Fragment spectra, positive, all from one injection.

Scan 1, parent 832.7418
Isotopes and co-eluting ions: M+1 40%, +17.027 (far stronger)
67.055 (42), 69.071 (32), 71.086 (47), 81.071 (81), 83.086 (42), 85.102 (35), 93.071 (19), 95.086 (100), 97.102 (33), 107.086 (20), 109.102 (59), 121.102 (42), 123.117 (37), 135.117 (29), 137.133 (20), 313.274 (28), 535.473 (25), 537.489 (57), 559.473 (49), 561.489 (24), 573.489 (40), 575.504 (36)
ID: Level 3: TG 49:3 | C52H94O6 | [M+NH4]+. RT 1177 s. Collision energy 27.5.
Assigned peaks: 575.504 = C37H67O4+; 573.489 = C37H65O4+; 561.489 = C36H65O4+; 559.473 = C36H63O4+; 537.489 = C34H65O4+; 535.473 = C34H63O4+; 313.274 = C19H37O3+; 137.133 = C10H17+; 109.102 = C8H13+; 107.086 = C8H11+; 97.102 = C7H13+; 95.086 = C7H11+; 93.071 = C7H9+; 85.102 = C6H13+; 83.086 = C6H11+; 81.071 = C6H9+; 71.086 = C5H11+; 69.071 = C5H9+; 67.055 = C5H7+

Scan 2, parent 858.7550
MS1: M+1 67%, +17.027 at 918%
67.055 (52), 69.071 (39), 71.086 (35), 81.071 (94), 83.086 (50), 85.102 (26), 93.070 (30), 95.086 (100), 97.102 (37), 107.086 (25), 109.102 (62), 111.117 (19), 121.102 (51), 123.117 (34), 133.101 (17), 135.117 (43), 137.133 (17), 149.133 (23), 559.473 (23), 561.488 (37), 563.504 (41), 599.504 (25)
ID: triacylglycerol; TG 51:4; C54H96O6; [M+NH4]+. RT 1171 s. Collision energy 27.5.
Assigned peaks: 563.504 = C36H67O4+; 559.473 = C36H63O4+; 137.133 = C10H17+; 133.101 = C10H13+; 111.117 = C8H15+; 109.102 = C8H13+; 107.086 = C8H11+; 97.102 = C7H13+; 95.086 = C7H11+; 93.070 = C7H9+; 85.102 = C6H13+; 83.086 = C6H11+; 81.071 = C6H9+; 71.086 = C5H11+; 69.071 = C5H9+; 67.055 = C5H7+

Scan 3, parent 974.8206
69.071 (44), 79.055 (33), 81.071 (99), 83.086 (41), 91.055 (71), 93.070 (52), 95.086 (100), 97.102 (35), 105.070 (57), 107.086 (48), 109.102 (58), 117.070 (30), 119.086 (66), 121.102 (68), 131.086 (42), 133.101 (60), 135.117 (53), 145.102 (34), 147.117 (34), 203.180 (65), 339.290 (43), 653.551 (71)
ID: Level 3: TG 60:9 | C63H104O6 | [M+NH4]+. RT 1178 s. Collision energy 27.5.
Assigned peaks: 339.290 = C21H39O3+; 203.180 = C15H23+; 147.117 = C11H15+; 145.102 = C11H13+; 133.101 = C10H13+; 131.086 = C10H11+; 119.086 = C9H11+; 117.070 = C9H9+; 109.102 = C8H13+; 107.086 = C8H11+; 105.070 = C8H9+; 97.102 = C7H13+; 95.086 = C7H11+; 93.070 = C7H9+; 91.055 = C7H7+; 83.086 = C6H11+; 81.071 = C6H9+; 79.055 = C6H7+; 69.071 = C5H9+

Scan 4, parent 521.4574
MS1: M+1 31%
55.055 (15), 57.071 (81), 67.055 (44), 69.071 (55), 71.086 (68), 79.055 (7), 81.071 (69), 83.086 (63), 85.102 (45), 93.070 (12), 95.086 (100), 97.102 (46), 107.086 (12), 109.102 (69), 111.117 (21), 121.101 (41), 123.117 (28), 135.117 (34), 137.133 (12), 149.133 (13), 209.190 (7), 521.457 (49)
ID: The ion is C33H61O4+. Class: Glycerolipids. (p = 0.99). RT 1169 s. Collision energy 27.5.
Assigned peaks: 521.457 = C33H61O4+ precursor; 209.190 = C14H25O+; 137.133 = C10H17+; 111.117 = C8H15+; 109.102 = C8H13+; 107.086 = C8H11+; 97.102 = C7H13+; 95.086 = C7H11+; 93.070 = C7H9+; 85.102 = C6H13+; 83.086 = C6H11+; 81.071 = C6H9+; 79.055 = C6H7+; 71.086 = C5H11+; 69.071 = C5H9+; 67.055 = C5H7+; 57.071 = C4H9+; 55.055 = C4H7+

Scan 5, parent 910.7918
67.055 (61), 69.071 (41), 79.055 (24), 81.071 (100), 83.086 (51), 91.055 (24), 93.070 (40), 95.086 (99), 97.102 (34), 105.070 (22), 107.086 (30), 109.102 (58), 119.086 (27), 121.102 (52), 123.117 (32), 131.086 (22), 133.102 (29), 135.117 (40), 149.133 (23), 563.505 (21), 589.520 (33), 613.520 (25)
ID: Ion formula probably C58H104NO6+. RT 1170 s. Collision energy 27.5.
Assigned peaks: 613.520 = C40H69O4+; 589.520 = C38H69O4+; 563.505 = C36H67O4+; 133.102 = C10H13+; 131.086 = C10H11+; 119.086 = C9H11+; 109.102 = C8H13+; 107.086 = C8H11+; 105.070 = C8H9+; 97.102 = C7H13+; 95.086 = C7H11+; 93.070 = C7H9+; 91.055 = C7H7+; 83.086 = C6H11+; 81.071 = C6H9+; 79.055 = C6H7+; 69.071 = C5H9+; 67.055 = C5H7+

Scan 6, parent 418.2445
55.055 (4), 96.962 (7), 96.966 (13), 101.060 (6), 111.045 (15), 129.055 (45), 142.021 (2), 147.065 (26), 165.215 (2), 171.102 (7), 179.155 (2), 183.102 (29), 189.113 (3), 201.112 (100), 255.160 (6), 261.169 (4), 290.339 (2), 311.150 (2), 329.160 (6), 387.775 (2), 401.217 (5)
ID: The ion is C20H36NO8+. (p = 1.00). RT 1167 s. Collision energy 27.5.
Assigned peaks: 329.160 = C16H25O7+ loss of C4H11NO; 255.160 = C14H23O4+ loss of C6H13NO4; 201.112 = C10H17O4+; 183.102 = C10H15O3+; 171.102 = C9H15O3+; 147.065 = C6H11O4+; 129.055 = C6H9O3+; 111.045 = C6H7O2+; 101.060 = C5H9O2+; 55.055 = C4H7+

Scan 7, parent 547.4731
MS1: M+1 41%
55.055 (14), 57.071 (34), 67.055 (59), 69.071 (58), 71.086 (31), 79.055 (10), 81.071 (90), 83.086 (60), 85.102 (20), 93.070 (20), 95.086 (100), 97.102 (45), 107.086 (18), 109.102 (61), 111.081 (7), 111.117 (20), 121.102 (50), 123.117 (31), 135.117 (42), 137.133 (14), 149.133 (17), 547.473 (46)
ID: The ion is C35H63O4+. Class: Glycerolipids. (p = 0.99). RT 1174 s. Collision energy 27.5.
Assigned peaks: 547.473 = C35H63O4+ precursor; 137.133 = C10H17+; 111.117 = C8H15+; 111.081 = C7H11O+; 109.102 = C8H13+; 107.086 = C8H11+; 97.102 = C7H13+; 95.086 = C7H11+; 93.070 = C7H9+; 85.102 = C6H13+; 83.086 = C6H11+; 81.071 = C6H9+; 79.055 = C6H7+; 71.086 = C5H11+; 69.071 = C5H9+; 67.055 = C5H7+; 57.071 = C4H9+; 55.055 = C4H7+

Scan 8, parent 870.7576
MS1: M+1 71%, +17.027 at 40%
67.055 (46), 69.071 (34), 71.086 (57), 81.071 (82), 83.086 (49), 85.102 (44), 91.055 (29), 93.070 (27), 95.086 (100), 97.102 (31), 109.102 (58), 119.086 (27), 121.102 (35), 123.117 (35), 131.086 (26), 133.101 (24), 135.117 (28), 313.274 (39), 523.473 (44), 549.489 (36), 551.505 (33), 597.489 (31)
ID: Level 3: TG 52:5 | C55H96O6 | [M+NH4]+. RT 1179 s. Collision energy 27.5.
Assigned peaks: 597.489 = C39H65O4+; 551.505 = C35H67O4+; 549.489 = C35H65O4+; 523.473 = C33H63O4+; 133.101 = C10H13+; 131.086 = C10H11+; 119.086 = C9H11+; 109.102 = C8H13+; 97.102 = C7H13+; 95.086 = C7H11+; 93.070 = C7H9+; 91.055 = C7H7+; 85.102 = C6H13+; 83.086 = C6H11+; 81.071 = C6H9+; 71.086 = C5H11+; 69.071 = C5H9+; 67.055 = C5H7+

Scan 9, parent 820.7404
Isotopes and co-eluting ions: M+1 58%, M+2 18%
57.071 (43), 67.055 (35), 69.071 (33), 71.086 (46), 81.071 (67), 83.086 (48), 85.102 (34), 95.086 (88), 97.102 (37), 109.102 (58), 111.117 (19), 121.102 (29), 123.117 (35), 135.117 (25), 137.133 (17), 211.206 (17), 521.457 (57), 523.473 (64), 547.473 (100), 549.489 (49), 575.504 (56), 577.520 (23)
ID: [M+NH4]+ of TG 48:2, C51H94O6 (rule-based lipid annotation). RT 1179 s. Collision energy 27.5.
Assigned peaks: 577.520 = C37H69O4+; 575.504 = C37H67O4+; 549.489 = C35H65O4+; 547.473 = C35H63O4+; 523.473 = C33H63O4+; 521.457 = C33H61O4+; 211.206 = C14H27O+; 137.133 = C10H17+; 111.117 = C8H15+; 109.102 = C8H13+; 97.102 = C7H13+; 95.086 = C7H11+; 85.102 = C6H13+; 83.086 = C6H11+; 81.071 = C6H9+; 71.086 = C5H11+; 69.071 = C5H9+; 67.055 = C5H7+; 57.071 = C4H9+

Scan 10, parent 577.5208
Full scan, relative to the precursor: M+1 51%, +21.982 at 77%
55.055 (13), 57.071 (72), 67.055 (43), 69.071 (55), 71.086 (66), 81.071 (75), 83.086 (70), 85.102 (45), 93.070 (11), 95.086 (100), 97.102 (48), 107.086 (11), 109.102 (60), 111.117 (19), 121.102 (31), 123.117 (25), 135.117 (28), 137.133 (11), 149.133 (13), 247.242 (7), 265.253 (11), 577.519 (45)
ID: The ion is C37H69O4+. Class: Glycerolipids. (p = 1.00). RT 1175 s. Collision energy 27.5.
Assigned peaks: 577.519 = C37H69O4+ precursor; 265.253 = C18H33O+; 247.242 = C18H31+; 137.133 = C10H17+; 111.117 = C8H15+; 109.102 = C8H13+; 107.086 = C8H11+; 97.102 = C7H13+; 95.086 = C7H11+; 93.070 = C7H9+; 85.102 = C6H13+; 83.086 = C6H11+; 81.071 = C6H9+; 71.086 = C5H11+; 69.071 = C5H9+; 67.055 = C5H7+; 57.071 = C4H9+; 55.055 = C4H7+

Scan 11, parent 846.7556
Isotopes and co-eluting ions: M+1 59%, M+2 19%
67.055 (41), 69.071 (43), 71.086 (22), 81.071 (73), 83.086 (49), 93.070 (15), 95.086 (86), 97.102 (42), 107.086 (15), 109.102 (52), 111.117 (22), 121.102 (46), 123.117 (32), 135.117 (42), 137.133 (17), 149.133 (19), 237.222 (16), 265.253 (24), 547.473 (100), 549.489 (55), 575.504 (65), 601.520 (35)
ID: Lipid: TG 50:3 (C53H96O6, [M+NH4]+). RT 1169 s. Collision energy 27.5.
Assigned peaks: 601.520 = C39H69O4+; 575.504 = C37H67O4+; 549.489 = C35H65O4+; 547.473 = C35H63O4+; 265.253 = C18H33O+; 237.222 = C16H29O+; 137.133 = C10H17+; 111.117 = C8H15+; 109.102 = C8H13+; 107.086 = C8H11+; 97.102 = C7H13+; 95.086 = C7H11+; 93.070 = C7H9+; 83.086 = C6H11+; 81.071 = C6H9+; 71.086 = C5H11+; 69.071 = C5H9+; 67.055 = C5H7+

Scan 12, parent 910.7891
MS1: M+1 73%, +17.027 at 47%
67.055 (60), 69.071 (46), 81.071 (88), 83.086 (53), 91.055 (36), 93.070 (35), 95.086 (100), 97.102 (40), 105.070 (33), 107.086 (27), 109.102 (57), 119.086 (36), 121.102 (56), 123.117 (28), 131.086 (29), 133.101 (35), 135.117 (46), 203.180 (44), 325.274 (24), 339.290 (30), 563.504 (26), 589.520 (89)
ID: Level 3: TG 55:6 | C58H100O6 | [M+NH4]+. RT 1179 s. Collision energy 27.5.
Assigned peaks: 589.520 = C38H69O4+; 563.504 = C36H67O4+; 203.180 = C15H23+; 133.101 = C10H13+; 131.086 = C10H11+; 119.086 = C9H11+; 109.102 = C8H13+; 107.086 = C8H11+; 105.070 = C8H9+; 97.102 = C7H13+; 95.086 = C7H11+; 93.070 = C7H9+; 91.055 = C7H7+; 83.086 = C6H11+; 81.071 = C6H9+; 69.071 = C5H9+; 67.055 = C5H7+

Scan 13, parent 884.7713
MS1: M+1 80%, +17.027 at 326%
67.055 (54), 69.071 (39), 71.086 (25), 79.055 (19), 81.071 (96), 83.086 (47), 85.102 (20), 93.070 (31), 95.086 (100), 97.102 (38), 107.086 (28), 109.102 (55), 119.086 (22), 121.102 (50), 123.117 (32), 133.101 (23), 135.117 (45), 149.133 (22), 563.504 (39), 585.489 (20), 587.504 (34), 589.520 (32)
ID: triacylglycerol; TG 53:5; C56H98O6; [M+NH4]+. RT 1169 s. Collision energy 27.5.
Assigned peaks: 589.520 = C38H69O4+; 587.504 = C38H67O4+; 585.489 = C38H65O4+; 563.504 = C36H67O4+; 133.101 = C10H13+; 119.086 = C9H11+; 109.102 = C8H13+; 107.086 = C8H11+; 97.102 = C7H13+; 95.086 = C7H11+; 93.070 = C7H9+; 85.102 = C6H13+; 83.086 = C6H11+; 81.071 = C6H9+; 79.055 = C6H7+; 71.086 = C5H11+; 69.071 = C5H9+; 67.055 = C5H7+

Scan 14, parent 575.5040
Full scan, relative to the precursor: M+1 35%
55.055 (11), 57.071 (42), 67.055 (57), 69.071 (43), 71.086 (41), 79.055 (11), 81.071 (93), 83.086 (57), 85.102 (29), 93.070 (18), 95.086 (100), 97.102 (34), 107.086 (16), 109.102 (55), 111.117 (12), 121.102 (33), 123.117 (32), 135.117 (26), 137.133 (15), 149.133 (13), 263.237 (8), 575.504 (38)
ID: The ion is C37H67O4+. (p = 1.00). RT 1177 s. Collision energy 27.5.
Assigned peaks: 575.504 = C37H67O4+ precursor; 137.133 = C10H17+; 111.117 = C8H15+; 109.102 = C8H13+; 107.086 = C8H11+; 97.102 = C7H13+; 95.086 = C7H11+; 93.070 = C7H9+; 85.102 = C6H13+; 83.086 = C6H11+; 81.071 = C6H9+; 79.055 = C6H7+; 71.086 = C5H11+; 69.071 = C5H9+; 67.055 = C5H7+; 57.071 = C4H9+; 55.055 = C4H7+

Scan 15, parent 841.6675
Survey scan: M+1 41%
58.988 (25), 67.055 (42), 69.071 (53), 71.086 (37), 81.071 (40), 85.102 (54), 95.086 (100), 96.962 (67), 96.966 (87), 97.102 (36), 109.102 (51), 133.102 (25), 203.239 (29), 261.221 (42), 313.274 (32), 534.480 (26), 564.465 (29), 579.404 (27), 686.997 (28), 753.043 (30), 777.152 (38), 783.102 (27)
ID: Ion formula probably C51H94KO6+. RT 1172 s. Collision energy 27.5.
Assigned peaks: 579.404 = C32H60KO6+; 313.274 = C19H37O3+; 133.102 = C10H13+; 109.102 = C8H13+; 97.102 = C7H13+; 95.086 = C7H11+; 85.102 = C6H13+; 81.071 = C6H9+; 71.086 = C5H11+; 69.071 = C5H9+; 67.055 = C5H7+

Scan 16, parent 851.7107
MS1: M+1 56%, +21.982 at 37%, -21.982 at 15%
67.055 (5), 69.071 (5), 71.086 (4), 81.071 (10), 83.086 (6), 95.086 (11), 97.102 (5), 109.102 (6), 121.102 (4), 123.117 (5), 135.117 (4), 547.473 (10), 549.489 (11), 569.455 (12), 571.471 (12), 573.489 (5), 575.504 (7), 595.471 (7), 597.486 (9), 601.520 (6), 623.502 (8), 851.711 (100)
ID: Likely formula C53H96O6 ([M+Na]+, ion C53H96NaO6+). Class: Glycerolipids. (p = 0.96). RT 1171 s. Collision energy 27.5.
Assigned peaks: 851.711 = C53H96NaO6+ precursor; 623.502 = C39H68NaO4+; 597.486 = C37H66NaO4+; 595.471 = C37H64NaO4+; 571.471 = C35H64NaO4+; 569.455 = C35H62NaO4+; 109.102 = C8H13+; 97.102 = C7H13+; 95.086 = C7H11+; 83.086 = C6H11+; 81.071 = C6H9+; 71.086 = C5H11+; 69.071 = C5H9+; 67.055 = C5H7+

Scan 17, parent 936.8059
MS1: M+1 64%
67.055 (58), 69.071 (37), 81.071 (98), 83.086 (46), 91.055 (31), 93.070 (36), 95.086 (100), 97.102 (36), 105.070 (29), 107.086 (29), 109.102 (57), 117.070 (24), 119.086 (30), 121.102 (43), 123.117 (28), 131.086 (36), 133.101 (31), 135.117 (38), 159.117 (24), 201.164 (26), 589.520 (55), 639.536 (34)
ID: Level 3: TG 57:7 | C60H102O6 | [M+NH4]+. RT 1172 s. Collision energy 27.5.
Assigned peaks: 639.536 = C42H71O4+; 589.520 = C38H69O4+; 201.164 = C15H21+; 159.117 = C12H15+; 133.101 = C10H13+; 131.086 = C10H11+; 119.086 = C9H11+; 117.070 = C9H9+; 109.102 = C8H13+; 107.086 = C8H11+; 105.070 = C8H9+; 97.102 = C7H13+; 95.086 = C7H11+; 93.070 = C7H9+; 91.055 = C7H7+; 83.086 = C6H11+; 81.071 = C6H9+; 69.071 = C5H9+; 67.055 = C5H7+

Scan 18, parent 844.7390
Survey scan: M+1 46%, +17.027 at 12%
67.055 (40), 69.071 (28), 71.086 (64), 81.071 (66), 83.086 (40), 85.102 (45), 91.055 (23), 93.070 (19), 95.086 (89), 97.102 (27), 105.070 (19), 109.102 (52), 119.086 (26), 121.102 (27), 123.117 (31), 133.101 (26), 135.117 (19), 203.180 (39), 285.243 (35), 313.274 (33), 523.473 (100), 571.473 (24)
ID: Lipid: TG 50:4 (C53H94O6, [M+NH4]+). RT 1169 s. Collision energy 27.5.
Assigned peaks: 571.473 = C37H63O4+; 523.473 = C33H63O4+; 203.180 = C15H23+; 133.101 = C10H13+; 119.086 = C9H11+; 109.102 = C8H13+; 105.070 = C8H9+; 97.102 = C7H13+; 95.086 = C7H11+; 93.070 = C7H9+; 91.055 = C7H7+; 85.102 = C6H13+; 83.086 = C6H11+; 81.071 = C6H9+; 71.086 = C5H11+; 69.071 = C5H9+; 67.055 = C5H7+

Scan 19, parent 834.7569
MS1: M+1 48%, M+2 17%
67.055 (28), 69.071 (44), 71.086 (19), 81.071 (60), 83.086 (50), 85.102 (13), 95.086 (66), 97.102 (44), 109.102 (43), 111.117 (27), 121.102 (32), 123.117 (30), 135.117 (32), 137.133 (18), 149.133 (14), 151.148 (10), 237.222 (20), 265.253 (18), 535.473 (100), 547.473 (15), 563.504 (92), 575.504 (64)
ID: [M+NH4]+ of TG 49:2, C52H96O6 (rule-based lipid annotation). RT 1176 s. Collision energy 27.5.
Assigned peaks: 575.504 = C37H67O4+; 563.504 = C36H67O4+; 547.473 = C35H63O4+; 535.473 = C34H63O4+; 237.222 = C16H29O+; 151.148 = C11H19+; 137.133 = C10H17+; 111.117 = C8H15+; 109.102 = C8H13+; 97.102 = C7H13+; 95.086 = C7H11+; 85.102 = C6H13+; 83.086 = C6H11+; 81.071 = C6H9+; 71.086 = C5H11+; 69.071 = C5H9+; 67.055 = C5H7+

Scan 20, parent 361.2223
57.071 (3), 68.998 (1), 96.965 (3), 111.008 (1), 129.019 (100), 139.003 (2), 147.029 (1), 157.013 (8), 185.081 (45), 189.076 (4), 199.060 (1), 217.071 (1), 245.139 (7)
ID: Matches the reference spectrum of Tributyl citrate. Formula C18H32O7, ion [M+H]+, structure CCCCOC(=O)CC(O)(CC(=O)OCCCC)C(=O)OCCCC. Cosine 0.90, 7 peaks. RT 1167 s. Collision energy 27.5.
Assigned peaks: 185.081 = C9H13O4+ loss of C9H20O3; 157.013 = C6H5O5+; 129.019 = C5H5O4+; 111.008 = C5H3O3+; 68.998 = C3HO2+; 57.071 = C4H9+ (*CCCC)

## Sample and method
Sample origin: Homo sapiens
Instrument: Thermo Q Exactive Orbitrap
Extract: hexane phase (neutral lipids)
Clinical group: healthy
Material: adipose tissue
Run details: extraction phase: HEX; sample source: Gluteal WAT; chromatography: Reversed phase; Thermo Accucore C18 (150 x 2.1mm,2.6um)
Title: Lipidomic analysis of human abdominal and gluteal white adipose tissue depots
